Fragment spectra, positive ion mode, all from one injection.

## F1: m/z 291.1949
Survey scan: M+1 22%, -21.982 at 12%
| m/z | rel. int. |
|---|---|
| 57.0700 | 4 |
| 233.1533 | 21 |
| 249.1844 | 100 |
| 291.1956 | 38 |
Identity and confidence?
Composition C18H27O3+; not identified further. Estimated probability 1.00. Elutes at 8.3 min. Energy setting: 40.
Annotated peaks: 57.0700: C4H9+ | 233.1533: C15H21O2+ (C3H6O lost) | 249.1844: C16H25O2+ (C2H2O lost) | 291.1956: C18H27O3+ (precursor)

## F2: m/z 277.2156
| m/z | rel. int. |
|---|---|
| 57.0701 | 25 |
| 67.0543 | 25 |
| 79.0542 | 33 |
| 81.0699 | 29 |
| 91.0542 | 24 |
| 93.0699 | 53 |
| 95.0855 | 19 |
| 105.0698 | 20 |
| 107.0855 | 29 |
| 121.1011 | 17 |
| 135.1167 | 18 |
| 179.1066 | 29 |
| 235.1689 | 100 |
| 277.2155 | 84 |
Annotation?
Composition C18H29O2+; not identified further. Estimated probability 1.00. Elutes at 8.4 min. Energy setting: 40.
Annotated peaks: 57.0701: C4H9+ | 67.0543: C5H7+ | 79.0542: C6H7+ | 81.0699: C6H9+ | 91.0542: C7H7+ | 93.0699: C7H9+ | 95.0855: C7H11+ | 105.0698: C8H9+ | 107.0855: C8H11+ | 121.1011: C9H13+ | 135.1167: C10H15+ | 179.1066: C11H15O2+ (C7H14 lost) | 235.1689: C15H23O2+ (C3H6 lost) | 277.2155: C18H29O2+ (precursor)

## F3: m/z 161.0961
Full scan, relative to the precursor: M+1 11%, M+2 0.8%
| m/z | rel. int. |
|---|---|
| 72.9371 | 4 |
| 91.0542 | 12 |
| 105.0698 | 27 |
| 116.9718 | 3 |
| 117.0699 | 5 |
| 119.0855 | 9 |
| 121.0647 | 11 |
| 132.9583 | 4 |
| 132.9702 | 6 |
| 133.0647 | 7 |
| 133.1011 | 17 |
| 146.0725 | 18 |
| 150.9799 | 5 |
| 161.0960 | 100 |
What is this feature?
Composition C11H13O+; not identified further. Estimated probability 1.00. Elutes at 8.4 min. Energy setting: 40.
Annotated peaks: 91.0542: C7H7+ (C4H6O lost) | 105.0698: C8H9+ (C3H4O lost) | 117.0699: C9H9+ (C2H4O lost) | 119.0855: C9H11+ (C2H2O lost) | 121.0647: C8H9O+ (C3H4 lost) | 133.0647: C9H9O+ (C2H4 lost) | 133.1011: C10H13+ (CO lost) | 146.0725: C10H10O+• | 161.0960: C11H13O+ (precursor)

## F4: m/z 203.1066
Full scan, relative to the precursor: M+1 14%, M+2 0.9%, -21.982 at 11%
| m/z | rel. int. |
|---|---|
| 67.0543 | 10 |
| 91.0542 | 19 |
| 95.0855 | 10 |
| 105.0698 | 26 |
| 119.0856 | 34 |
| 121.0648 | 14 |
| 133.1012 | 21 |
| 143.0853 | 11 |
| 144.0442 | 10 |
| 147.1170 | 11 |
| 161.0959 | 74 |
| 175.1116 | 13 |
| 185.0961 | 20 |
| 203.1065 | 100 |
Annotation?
Composition C13H15O2+; not identified further. Estimated probability 1.00. Elutes at 8.4 min. Energy setting: 40.
Annotated peaks: 67.0543: C5H7+ | 91.0542: C7H7+ | 95.0855: C7H11+ | 105.0698: C8H9+ (C5H6O2 lost) | 119.0856: C9H11+ (C4H4O2 lost) | 121.0648: C8H9O+ (C5H6O lost) | 133.1012: C10H13+ (C3H2O2 lost) | 143.0853: C11H11+ (C2H4O2 lost) | 147.1170: C11H15+ (C2O2 lost) | 161.0959: C11H13O+ (C2H2O lost) | 175.1116: C12H15O+ (CO lost) | 185.0961: C13H13O+ (H2O lost) | 203.1065: C13H15O2+ (precursor)

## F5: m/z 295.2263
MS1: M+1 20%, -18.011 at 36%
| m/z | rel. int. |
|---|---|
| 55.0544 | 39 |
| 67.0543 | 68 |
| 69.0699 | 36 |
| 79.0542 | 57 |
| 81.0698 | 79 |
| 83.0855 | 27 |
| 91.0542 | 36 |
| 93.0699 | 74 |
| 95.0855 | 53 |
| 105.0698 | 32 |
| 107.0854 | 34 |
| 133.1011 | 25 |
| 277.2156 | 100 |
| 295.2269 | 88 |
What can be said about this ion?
Composition C18H31O3+; not identified further. Estimated probability 1.00. Elutes at 8.4 min. Energy setting: 40.
Annotated peaks: 55.0544: C4H7+ | 67.0543: C5H7+ | 69.0699: C5H9+ | 79.0542: C6H7+ | 81.0698: C6H9+ | 83.0855: C6H11+ | 91.0542: C7H7+ | 93.0699: C7H9+ | 95.0855: C7H11+ | 105.0698: C8H9+ | 107.0854: C8H11+ | 133.1011: C10H13+ | 277.2156: C18H29O2+ (H2O lost) | 295.2269: C18H31O3+ (precursor)

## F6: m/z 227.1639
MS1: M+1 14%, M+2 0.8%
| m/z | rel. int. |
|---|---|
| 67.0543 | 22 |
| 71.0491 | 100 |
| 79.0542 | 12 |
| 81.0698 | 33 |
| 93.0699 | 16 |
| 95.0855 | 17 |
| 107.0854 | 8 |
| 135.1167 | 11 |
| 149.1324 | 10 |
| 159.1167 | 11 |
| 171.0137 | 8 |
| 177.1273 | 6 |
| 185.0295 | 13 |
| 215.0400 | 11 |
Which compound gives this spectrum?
Composition C13H23O3+; not identified further. Estimated probability 0.99. Elutes at 8.4 min. Energy setting: 40.
Annotated peaks: 67.0543: C5H7+ | 71.0491: C4H7O+ | 79.0542: C6H7+ | 81.0698: C6H9+ | 93.0699: C7H9+ | 95.0855: C7H11+ | 107.0854: C8H11+ | 135.1167: C10H15+ (C3H8O3 lost) | 149.1324: C11H17+ (C2H6O3 lost) | 159.1167: C12H15+ (CH8O3 lost) | 177.1273: C12H17O+ (CH6O2 lost)

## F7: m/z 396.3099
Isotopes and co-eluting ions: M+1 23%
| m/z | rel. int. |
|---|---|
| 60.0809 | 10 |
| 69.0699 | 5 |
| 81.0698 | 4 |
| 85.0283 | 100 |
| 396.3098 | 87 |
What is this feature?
[M+H]+ of CAR 16:2, C23H41NO4 (rule-based lipid annotation). Elutes at 8.4 min. Energy setting: 40.
Annotated peaks: 60.0809: C3H10N+ | 69.0699: C5H9+ | 81.0698: C6H9+ | 85.0283: C4H5O2+ | 396.3098: C23H42NO4+ (precursor)

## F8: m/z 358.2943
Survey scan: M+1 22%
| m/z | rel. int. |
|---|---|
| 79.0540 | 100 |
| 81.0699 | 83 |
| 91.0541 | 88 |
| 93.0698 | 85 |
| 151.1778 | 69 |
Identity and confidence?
Best ion formula, uncertain: C20H40NO4+. Estimated probability 0.64. Elutes at 8.4 min. Energy setting: 40.
Annotated peaks: 79.0540: C6H7+ | 81.0699: C6H9+ | 91.0541: C7H7+ | 93.0698: C7H9+

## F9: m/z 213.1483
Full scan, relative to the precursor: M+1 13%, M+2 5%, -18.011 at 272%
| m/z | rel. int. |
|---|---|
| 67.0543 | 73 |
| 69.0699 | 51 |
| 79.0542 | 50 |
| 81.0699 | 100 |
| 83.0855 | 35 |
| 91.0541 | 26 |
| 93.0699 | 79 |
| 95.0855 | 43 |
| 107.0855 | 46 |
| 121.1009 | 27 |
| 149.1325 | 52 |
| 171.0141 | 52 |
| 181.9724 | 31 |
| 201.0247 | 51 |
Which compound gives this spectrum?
Composition C12H21O3+; not identified further. Estimated probability 1.00. Elutes at 8.4 min. Energy setting: 40.
Annotated peaks: 67.0543: C5H7+ | 69.0699: C5H9+ | 79.0542: C6H7+ | 81.0699: C6H9+ | 83.0855: C6H11+ | 91.0541: C7H7+ | 93.0699: C7H9+ | 95.0855: C7H11+ | 107.0855: C8H11+ | 121.1009: C9H13+ (C3H8O3 lost) | 149.1325: C11H17+ (CH2O2 + H2O lost)

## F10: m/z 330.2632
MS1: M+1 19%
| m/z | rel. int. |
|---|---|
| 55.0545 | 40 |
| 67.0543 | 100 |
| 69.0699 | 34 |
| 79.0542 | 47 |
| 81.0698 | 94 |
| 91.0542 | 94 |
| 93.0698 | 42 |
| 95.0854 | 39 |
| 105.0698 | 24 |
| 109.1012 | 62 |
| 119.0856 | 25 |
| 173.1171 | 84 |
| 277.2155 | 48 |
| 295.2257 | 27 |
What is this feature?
Composition C18H36NO4+; not identified further. Estimated probability 1.00. Elutes at 8.4 min. Energy setting: 40.
Annotated peaks: 55.0545: C4H7+ | 67.0543: C5H7+ | 69.0699: C5H9+ | 79.0542: C6H7+ | 81.0698: C6H9+ | 91.0542: C7H7+ | 93.0698: C7H9+ | 95.0854: C7H11+ | 105.0698: C8H9+ | 109.1012: C8H13+ | 119.0856: C9H11+ | 173.1171: C9H17O3+ | 277.2155: C18H29O2+ (2 H2O + NH3 lost) | 295.2257: C18H31O3+ (H2O + NH3 lost)

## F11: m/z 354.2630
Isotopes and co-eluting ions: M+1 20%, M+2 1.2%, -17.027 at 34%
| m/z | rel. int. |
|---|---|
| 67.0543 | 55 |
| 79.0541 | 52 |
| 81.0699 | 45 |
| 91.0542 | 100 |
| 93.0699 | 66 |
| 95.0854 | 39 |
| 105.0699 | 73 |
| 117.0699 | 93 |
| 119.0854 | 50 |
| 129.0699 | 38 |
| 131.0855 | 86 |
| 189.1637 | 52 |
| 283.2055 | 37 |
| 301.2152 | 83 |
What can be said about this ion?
Composition C20H36NO4+; not identified further. Estimated probability 1.00. Elutes at 8.4 min. Energy setting: 40.
Annotated peaks: 67.0543: C5H7+ | 79.0541: C6H7+ | 81.0699: C6H9+ | 91.0542: C7H7+ | 93.0699: C7H9+ | 95.0854: C7H11+ | 105.0699: C8H9+ | 117.0699: C9H9+ | 119.0854: C9H11+ | 129.0699: C10H9+ | 131.0855: C10H11+ | 189.1637: C14H21+ | 283.2055: C20H27O+ (H9NO3 lost) | 301.2152: C20H29O2+ (2 H2O + NH3 lost)

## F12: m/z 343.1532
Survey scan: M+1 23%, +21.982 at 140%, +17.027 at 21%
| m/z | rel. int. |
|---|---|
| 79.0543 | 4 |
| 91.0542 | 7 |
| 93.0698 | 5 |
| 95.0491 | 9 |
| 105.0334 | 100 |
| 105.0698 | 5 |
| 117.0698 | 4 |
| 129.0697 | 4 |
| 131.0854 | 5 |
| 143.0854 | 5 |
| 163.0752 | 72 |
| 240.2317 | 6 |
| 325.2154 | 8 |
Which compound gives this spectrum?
Composition C20H23O5+; not identified further. Class: Benzene and substituted derivatives. Estimated probability 0.99. Elutes at 8.4 min. Energy setting: 40.
Annotated peaks: 79.0543: C6H7+ | 91.0542: C7H7+ | 93.0698: C7H9+ | 95.0491: C6H7O+ | 105.0334: C7H5O+ | 105.0698: C8H9+ | 117.0698: C9H9+ | 129.0697: C10H9+ | 131.0854: C10H11+ | 143.0854: C11H11+ | 163.0752: C10H11O2+
Chance of each structure for C20H22O5 [M+H]+: Di(propylene glycol) dibenzoate, CC(COCC(C)OC(=O)c1ccccc1)OC(=O)c1ccccc1 0.30 | 2-(2-benzoyloxypropoxy)propyl benzoate, CC(COC(=O)c1ccccc1)OCC(C)OC(=O)c1ccccc1 0.22 | 3-(3-benzoyloxypropoxy)propyl benzoate, O=C(OCCCOCCCOC(=O)c1ccccc1)c1ccccc1 0.12 | 2-(1-benzoyloxypropan-2-yloxy)propyl benzoate, CC(COC(=O)c1ccccc1)OC(C)COC(=O)c1ccccc1 0.06 | not listed 0.30

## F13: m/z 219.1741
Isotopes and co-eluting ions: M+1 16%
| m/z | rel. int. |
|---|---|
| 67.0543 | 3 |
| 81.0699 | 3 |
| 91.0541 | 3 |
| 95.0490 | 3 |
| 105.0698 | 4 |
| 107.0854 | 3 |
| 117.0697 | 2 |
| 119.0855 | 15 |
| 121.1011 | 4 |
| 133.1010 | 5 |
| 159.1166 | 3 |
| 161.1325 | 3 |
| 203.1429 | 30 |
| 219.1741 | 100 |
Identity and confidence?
Composition C15H23O+; not identified further. Class: Benzene and substituted derivatives. Estimated probability 1.00. Elutes at 8.5 min. Energy setting: 40.
Annotated peaks: 67.0543: C5H7+ | 81.0699: C6H9+ | 91.0541: C7H7+ | 95.0490: C6H7O+ | 105.0698: C8H9+ | 107.0854: C8H11+ | 117.0697: C9H9+ | 119.0855: C9H11+ | 121.1011: C9H13+ (C6H10O lost) | 133.1010: C10H13+ (C5H10O lost) | 159.1166: C12H15+ (C3H8O lost) | 161.1325: C12H17+ (C3H6O lost) | 203.1429: C14H19O+ (CH4 lost) | 219.1741: C15H23O+ (precursor)

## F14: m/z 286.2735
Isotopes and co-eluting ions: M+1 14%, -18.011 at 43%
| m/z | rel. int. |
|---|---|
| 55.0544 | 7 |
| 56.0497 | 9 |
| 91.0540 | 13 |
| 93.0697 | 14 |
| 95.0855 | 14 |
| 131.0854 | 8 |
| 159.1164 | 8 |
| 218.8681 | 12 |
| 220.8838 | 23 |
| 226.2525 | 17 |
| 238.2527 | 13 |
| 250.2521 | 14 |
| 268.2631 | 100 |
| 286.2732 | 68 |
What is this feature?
C17H36NO2+; most likely C17H35NO2 as [M+H]+. No structure assigned. Estimated probability 0.95. Elutes at 8.5 min. Energy setting: 40.
Annotated peaks: 55.0544: C4H7+ | 56.0497: C3H6N+ | 91.0540: C7H7+ | 93.0697: C7H9+ | 95.0855: C7H11+ | 226.2525: C15H32N+ (C2H4O2 lost) | 238.2527: C16H32N+ (CH4O2 lost) | 250.2521: C17H32N+ (2 H2O lost) | 268.2631: C17H34NO+ (H2O lost) | 286.2732: C17H36NO2+ (precursor)

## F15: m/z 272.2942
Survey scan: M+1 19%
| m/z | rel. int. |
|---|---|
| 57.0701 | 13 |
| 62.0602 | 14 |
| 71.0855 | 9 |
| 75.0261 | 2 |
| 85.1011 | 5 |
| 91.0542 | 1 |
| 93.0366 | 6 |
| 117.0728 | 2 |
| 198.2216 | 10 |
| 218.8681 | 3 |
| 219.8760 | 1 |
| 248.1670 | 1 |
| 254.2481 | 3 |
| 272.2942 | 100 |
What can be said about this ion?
C17H38NO+; most likely C17H37NO as [M+H]+. No structure assigned. Estimated probability 0.92. Elutes at 8.5 min. Energy setting: 40.
Annotated peaks: 57.0701: C4H9+ | 62.0602: C2H8NO+ | 71.0855: C5H11+ | 85.1011: C6H13+ | 198.2216: C13H28N+ (C4H10O lost) | 272.2942: C17H38NO+ (precursor)
Chance of each structure for C17H37NO [M+H]+: CCCCCCCCCCCCCC(C)NCCO (in silico) 0.12 | 2-pentadecoxyethanamine, CCCCCCCCCCCCCCCOCCN 0.10 | not listed 0.78

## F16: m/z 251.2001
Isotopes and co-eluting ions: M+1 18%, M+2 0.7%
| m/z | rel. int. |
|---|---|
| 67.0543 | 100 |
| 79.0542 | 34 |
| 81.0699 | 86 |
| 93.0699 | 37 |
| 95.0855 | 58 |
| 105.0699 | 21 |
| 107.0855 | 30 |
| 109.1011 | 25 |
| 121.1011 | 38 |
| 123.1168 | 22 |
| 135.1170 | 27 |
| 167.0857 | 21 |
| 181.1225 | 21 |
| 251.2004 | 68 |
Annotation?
Composition C16H27O2+; not identified further. Class: Fatty Acyls. Estimated probability 1.00. Elutes at 8.5 min. Energy setting: 40.
Annotated peaks: 67.0543: C5H7+ | 79.0542: C6H7+ | 81.0699: C6H9+ | 93.0699: C7H9+ | 95.0855: C7H11+ | 105.0699: C8H9+ | 107.0855: C8H11+ | 109.1011: C8H13+ | 121.1011: C9H13+ | 123.1168: C9H15+ | 135.1170: C10H15+ | 181.1225: C11H17O2+ (C5H10 lost) | 251.2004: C16H27O2+ (precursor)

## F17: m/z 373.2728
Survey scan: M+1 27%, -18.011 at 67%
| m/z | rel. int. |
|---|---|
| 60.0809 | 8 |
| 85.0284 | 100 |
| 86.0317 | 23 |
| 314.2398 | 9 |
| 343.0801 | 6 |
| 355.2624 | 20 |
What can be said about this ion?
Composition C24H37O3+; not identified further. Estimated probability 0.92. Elutes at 8.5 min. Energy setting: 40.
Annotated peaks: 85.0284: C4H5O2+ | 355.2624: C24H35O2+ (H2O lost)

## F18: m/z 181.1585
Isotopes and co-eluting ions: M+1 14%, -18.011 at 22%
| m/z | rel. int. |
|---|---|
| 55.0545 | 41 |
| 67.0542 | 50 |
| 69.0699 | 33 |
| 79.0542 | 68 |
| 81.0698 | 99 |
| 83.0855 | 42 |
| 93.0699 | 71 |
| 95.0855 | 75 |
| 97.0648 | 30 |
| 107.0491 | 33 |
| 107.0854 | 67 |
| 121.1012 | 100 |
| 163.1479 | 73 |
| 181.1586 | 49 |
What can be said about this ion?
Composition C12H21O+; not identified further. Estimated probability 1.00. Elutes at 8.5 min. Energy setting: 40.
Annotated peaks: 55.0545: C4H7+ | 67.0542: C5H7+ | 69.0699: C5H9+ | 79.0542: C6H7+ | 81.0698: C6H9+ | 83.0855: C6H11+ (C6H10O lost) | 93.0699: C7H9+ (C5H12O lost) | 95.0855: C7H11+ (C5H10O lost) | 97.0648: C6H9O+ (C6H12 lost) | 107.0854: C8H11+ (C4H10O lost) | 121.1012: C9H13+ (C3H8O lost) | 163.1479: C12H19+ (H2O lost) | 181.1586: C12H21O+ (precursor)

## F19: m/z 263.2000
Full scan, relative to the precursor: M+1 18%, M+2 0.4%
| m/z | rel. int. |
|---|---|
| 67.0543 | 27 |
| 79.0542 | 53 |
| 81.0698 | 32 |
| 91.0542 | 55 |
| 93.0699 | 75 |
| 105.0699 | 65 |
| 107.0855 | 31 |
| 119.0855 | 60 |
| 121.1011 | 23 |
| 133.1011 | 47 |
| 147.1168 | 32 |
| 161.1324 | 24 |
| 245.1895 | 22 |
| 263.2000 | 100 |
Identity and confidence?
Composition C17H27O2+; not identified further. Estimated probability 1.00. Elutes at 8.5 min. Energy setting: 40.
Annotated peaks: 67.0543: C5H7+ | 79.0542: C6H7+ | 81.0698: C6H9+ | 91.0542: C7H7+ | 93.0699: C7H9+ | 105.0699: C8H9+ | 107.0855: C8H11+ | 119.0855: C9H11+ | 121.1011: C9H13+ | 133.1011: C10H13+ | 147.1168: C11H15+ | 161.1324: C12H17+ | 245.1895: C17H25O+ (H2O lost) | 263.2000: C17H27O2+ (precursor)

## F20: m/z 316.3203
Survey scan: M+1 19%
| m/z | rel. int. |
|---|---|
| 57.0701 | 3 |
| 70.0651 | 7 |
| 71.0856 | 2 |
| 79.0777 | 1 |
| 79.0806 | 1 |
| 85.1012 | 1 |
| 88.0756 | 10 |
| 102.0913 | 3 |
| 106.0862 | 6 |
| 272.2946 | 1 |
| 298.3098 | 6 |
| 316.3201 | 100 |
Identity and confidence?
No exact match. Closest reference: Lauryldiethanolamine, CCCCCCCCCCCCN(CCO)CCO ([M+H]+ 274.2741), shifted by +42.0470 (+C3H6). (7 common, 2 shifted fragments) Formula C19H41NO2, [M+H]+. Suggests C3H6 more (longer chain). Elutes at 8.5 min. Energy setting: 40.
Annotated peaks: 57.0701: C4H9+ | 70.0651: C4H8N+ | 71.0856: C5H11+ | 85.1012: C6H13+ | 88.0756: C4H10NO+ | 102.0913: C5H12NO+ | 106.0862: C4H12NO2+ | 272.2946: C17H38NO+ (C2H4O lost) | 298.3098: C19H40NO+ (H2O lost) | 316.3201: C19H42NO2+ (precursor)

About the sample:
Organism: Homo sapiens
MS platform: Thermo Q Exactive HF-X Orbitrap
Method: reversed phase C18, positive mode
Treatment: beta-glucan
Material: monocytes (cultured cells)
This injection: chromatography: Reversed phase; ACQUITY UPLC BEH C18 (100 x 2.1mm,1.7um); sample source: Cultured cells
Data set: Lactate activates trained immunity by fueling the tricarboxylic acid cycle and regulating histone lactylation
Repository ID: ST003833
